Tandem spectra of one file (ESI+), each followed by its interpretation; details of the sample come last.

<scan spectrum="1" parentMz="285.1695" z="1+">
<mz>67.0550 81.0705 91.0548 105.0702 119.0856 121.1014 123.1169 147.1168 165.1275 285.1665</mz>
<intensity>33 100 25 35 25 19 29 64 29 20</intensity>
<ann>"C5H7+" "C6H9+" "C7H7+" "C8H9+" "C9H11+" "C9H13+" "C9H15+" "C11H15+" "C11H17O+" "C15H25O5+ (precursor)"</ann>
</scan>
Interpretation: Composition C15H25O5+; not identified further. (p = 0.99). Collision energy 27.5.

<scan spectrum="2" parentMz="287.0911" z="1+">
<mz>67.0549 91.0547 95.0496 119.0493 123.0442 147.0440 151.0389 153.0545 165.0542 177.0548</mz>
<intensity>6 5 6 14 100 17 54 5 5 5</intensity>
<ann>"C5H7+" "C7H7+" "C6H7O+" "C8H7O+" "C7H7O2+" "C9H7O2+" "C8H7O3+" "C8H9O3+" "C9H9O3+" "C10H9O3+"</ann>
</scan>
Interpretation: Likely formula C16H14O5 ([M+H]+, ion C16H15O5+). (p = 0.93). Collision energy 27.5.
Structure candidates for C16H14O5 [M+H]+, most likely first: Oc1ccc2c(c1)OCC(c1cc3c(cc1O)OCO3)C2 0.13 | Melilitocarpan B, COc1ccc2c(c1O)OCC1c3ccc(O)cc3OC21 0.06 | COc1cc(O)c2c(c1)OCC1c3ccc(O)cc3OC21 0.04 | Vesticarpan, COc1ccc2c(c1O)OC1c3ccc(O)cc3OCC21 0.03 | none of these 0.74

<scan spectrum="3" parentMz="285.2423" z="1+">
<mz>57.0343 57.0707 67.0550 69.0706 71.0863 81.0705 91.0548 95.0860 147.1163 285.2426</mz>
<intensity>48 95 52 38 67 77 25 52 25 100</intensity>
<ann>"C3H5O+" "C4H9+" "C5H7+" "C5H9+" "C5H11+" "C6H9+" "C7H7+" "C7H11+" "C11H15+" "C17H33O3+ (precursor)"</ann>
</scan>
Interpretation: Composition C17H33O3+; not identified further. (p = 1.00). Collision energy 27.5.

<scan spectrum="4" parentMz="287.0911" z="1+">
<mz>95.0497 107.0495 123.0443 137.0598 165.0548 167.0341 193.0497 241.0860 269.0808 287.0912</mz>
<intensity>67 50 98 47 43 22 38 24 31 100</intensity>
<ann>"C6H7O+" "C7H7O+" "C7H7O2+" "C8H9O2+" "C9H9O3+" "C8H7O4+" "C10H9O4+" "C15H13O3+" "C16H13O4+" "C16H15O5+ (precursor)"</ann>
</scan>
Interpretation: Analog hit: Dihydrodaidzein | O=C1c2ccc(O)cc2OCC1c1ccc(O)cc1 | [M+H]+ | delta +30.0106 | +CH2O. That gives C16H14O5 ([M+H]+). The scaffold is a hypothesis. Collision energy 27.5.

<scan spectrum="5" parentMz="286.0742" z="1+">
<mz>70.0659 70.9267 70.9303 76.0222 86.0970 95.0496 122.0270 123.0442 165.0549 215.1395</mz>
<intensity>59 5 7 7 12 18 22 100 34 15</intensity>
<ann>"C4H8N+" "" "" "C2H6NS+" "C5H12N+" "C6H7O+" "C3H8NO2S+" "C7H7O2+" "C9H9O3+" ""</ann>
</scan>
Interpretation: Likely formula C12H15NO5S ([M+H]+, ion C12H16NO5S+). (p = 0.99). Collision energy 27.5.
Structure candidates for C12H15NO5S [M+H]+, most likely first: O=C(O)C(CS)NC(Cc1ccc(O)cc1)C(=O)O 0.24 | NC(CSC(CC(=O)O)c1ccc(O)cc1)C(=O)O (in silico) 0.09 | none of these 0.67

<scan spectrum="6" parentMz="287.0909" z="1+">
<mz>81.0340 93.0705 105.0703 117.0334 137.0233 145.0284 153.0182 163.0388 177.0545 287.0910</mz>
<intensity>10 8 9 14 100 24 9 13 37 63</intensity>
<ann>"C5H5O+" "" "" "C8H5O+" "C7H5O3+" "C9H5O2+" "C7H5O4+" "C9H7O3+" "C10H9O3+" "C16H15O5+ (precursor)"</ann>
</scan>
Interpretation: Formula C16H14O5, ion [M+H]+. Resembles Homobutein (COc1cc(C=CC(=O)c2ccc(O)cc2O)ccc1O) but not peak for peak; possibly an isomer. Compound class: Phenylpropanoids and polyketides / Linear 1,3-diarylpropanoids. Collision energy 27.5.

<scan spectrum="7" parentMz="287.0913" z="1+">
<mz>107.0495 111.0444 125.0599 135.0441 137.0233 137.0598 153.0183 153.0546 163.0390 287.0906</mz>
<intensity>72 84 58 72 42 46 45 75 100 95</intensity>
<ann>"C7H7O+" "C6H7O2+" "C7H9O2+" "C8H7O2+" "C7H5O3+" "C8H9O2+" "C7H5O4+" "C8H9O3+" "C9H7O3+" "C16H15O5+ (precursor)"</ann>
</scan>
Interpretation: Likely formula C16H14O5 ([M+H]+, ion C16H15O5+). (p = 0.84). Collision energy 27.5.

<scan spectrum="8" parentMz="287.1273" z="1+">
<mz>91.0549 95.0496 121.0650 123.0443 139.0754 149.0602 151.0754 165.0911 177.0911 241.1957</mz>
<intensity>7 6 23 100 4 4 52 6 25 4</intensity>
<ann>"C7H7+" "C6H7O+" "C8H9O+" "C7H7O2+" "C8H11O2+" "C9H9O2+" "C9H11O2+" "C10H13O2+" "C11H13O2+" ""</ann>
</scan>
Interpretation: Likely formula C17H18O4 ([M+H]+, ion C17H19O4+). (p = 0.98). Collision energy 27.5.
Structure candidates for C17H18O4 [M+H]+, most likely first: 3-(2,4-dimethoxyphenyl)chroman-7-ol, COc1ccc(C2COc3cc(O)ccc3C2)c(OC)c1 0.40 | COc1ccc(C2Oc3ccc(O)cc3C2C)c(OC)c1 0.05 | none of these 0.55

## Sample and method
Source given for the study: Sesbania cannabina
Acquired on: Q Exactive
Title: Reference metabolome of Sesbania cannabina, several tissues, redundant spectra removed
